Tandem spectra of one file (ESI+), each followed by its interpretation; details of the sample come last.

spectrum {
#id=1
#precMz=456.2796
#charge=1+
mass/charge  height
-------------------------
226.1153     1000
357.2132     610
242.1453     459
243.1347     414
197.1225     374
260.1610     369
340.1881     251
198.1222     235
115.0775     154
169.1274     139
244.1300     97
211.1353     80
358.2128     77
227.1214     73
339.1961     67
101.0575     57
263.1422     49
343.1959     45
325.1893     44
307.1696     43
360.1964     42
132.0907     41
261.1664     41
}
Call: C21H38N5O6+; most likely C21H37N5O6 as [M+H]+. No structure assigned. Retention time: 143 s.
Structure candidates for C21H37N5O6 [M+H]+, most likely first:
  CC(C)CC(NC(=O)C(CCC(N)=O)NC(=O)C1CCCN1C(=O)C(N)C(C)C)C(=O)O (in silico) (0.07)
  CCC(C)C(NC(=O)C(CCC(N)=O)NC(=O)C1CCCN1C(=O)C(N)C(C)C)C(=O)O (in silico) (0.05)
  other (0.88)
Fragment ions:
  358.2128 C20H28N3O3+
  357.2132 C16H29N4O5+
  343.1959 C15H27N4O5+
  340.1881 C16H26N3O5+
  260.1610 C11H22N3O4+
  244.1300 C10H18N3O4+
  243.1347 C11H19N2O4+
  242.1453 C6H20N5O5+
  226.1153 C5H16N5O5+
  198.1222 C9H16N3O2+
  197.1225 C5H17N4O4+

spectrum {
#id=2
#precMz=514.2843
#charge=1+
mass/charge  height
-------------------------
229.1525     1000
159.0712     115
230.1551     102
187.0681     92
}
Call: Ion formula C23H40N5O8+; adduct and structure open. Retention time: 145 s.
Fragment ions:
  229.1525 C11H21N2O3+

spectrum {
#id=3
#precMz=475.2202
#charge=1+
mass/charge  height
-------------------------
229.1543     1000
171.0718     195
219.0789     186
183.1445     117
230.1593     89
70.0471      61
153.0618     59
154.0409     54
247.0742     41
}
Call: Ion formula C20H35N4O7S+; adduct and structure open. Retention time: 148 s.
Fragment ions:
  229.1543 C11H21N2O3+

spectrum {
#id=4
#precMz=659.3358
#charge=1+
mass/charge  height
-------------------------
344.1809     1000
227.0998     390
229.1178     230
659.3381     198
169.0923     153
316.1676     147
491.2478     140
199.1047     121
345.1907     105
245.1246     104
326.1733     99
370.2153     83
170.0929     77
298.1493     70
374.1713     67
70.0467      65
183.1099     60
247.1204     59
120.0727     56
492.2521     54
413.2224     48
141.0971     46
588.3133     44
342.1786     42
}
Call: C32H47N6O9+; most likely C32H46N6O9 as [M+H]+. No structure assigned. Class: Carboxylic acids and derivatives. Retention time: 161 s.
Structure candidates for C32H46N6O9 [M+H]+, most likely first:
  CC(N)C(=O)N1CCCC1C(=O)NC(Cc1ccccc1)C(=O)N1CCCC1C(=O)NC(CCC(=O)O)C(=O)NC(C(=O)O)C(C)C (in silico) (0.23)
  other (0.77)
Fragment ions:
  659.3381 C32H47N6O9+ (precursor)
  245.1246 C9H17N4O4+
  227.0998 C5H15N4O6+
  199.1047 C4H15N4O5+
  183.1099 C4H15N4O4+

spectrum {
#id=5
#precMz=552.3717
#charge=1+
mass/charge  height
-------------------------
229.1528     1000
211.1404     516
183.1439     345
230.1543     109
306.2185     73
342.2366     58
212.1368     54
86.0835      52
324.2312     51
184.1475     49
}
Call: C28H50N5O6+; most likely C28H49N5O6 as [M+H]+. No structure assigned. Retention time: 181 s.
Structure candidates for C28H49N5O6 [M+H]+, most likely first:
  CC(C)CC(N)C(=O)N1CCCC1C(=O)NC(CC(C)C)C(=O)N1CCCC1C(=O)NC(CC(C)C)C(=O)O (0.33)
  CCC(C)C(N)C(=O)N1CCCC1C(=O)NC(C(=O)N1CCCC1C(=O)NC(C(=O)O)C(C)CC)C(C)CC (in silico) (0.10)
  other (0.57)
Fragment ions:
  324.2312 C17H30N3O3+
  306.2185 C17H28N3O2+
  229.1528 C11H21N2O3+
  211.1404 C6H19N4O4+

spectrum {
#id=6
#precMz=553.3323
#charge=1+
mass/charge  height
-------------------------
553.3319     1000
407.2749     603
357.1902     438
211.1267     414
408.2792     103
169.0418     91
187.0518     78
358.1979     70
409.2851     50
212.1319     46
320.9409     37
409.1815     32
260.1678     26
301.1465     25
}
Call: C28H50NaO9+; most likely C28H50O9 as [M+Na]+. No structure assigned. Class: Fatty Acyls. Retention time: 336 s.
Structure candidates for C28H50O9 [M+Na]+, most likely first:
  CCCCCCC=CCC(CC(=O)OC(CCCCCCC)CC(=O)O)OC1OC(C)C(O)C(O)C1O (0.12)
  CCCCCCCC=CC(CC(=O)O)OC(=O)CC(CCCCCCC)OC1OC(C)C(O)C(O)C1O (in silico) (0.11)
  other (0.77)
Fragment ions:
  553.3319 C28H50NaO9+ (precursor)
  409.1815 C19H30NaO8+
  407.2749 C22H40NaO5+

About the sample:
Sample origin: Pseudomonas aeruginosa
MS platform: microTOF LC
Sample: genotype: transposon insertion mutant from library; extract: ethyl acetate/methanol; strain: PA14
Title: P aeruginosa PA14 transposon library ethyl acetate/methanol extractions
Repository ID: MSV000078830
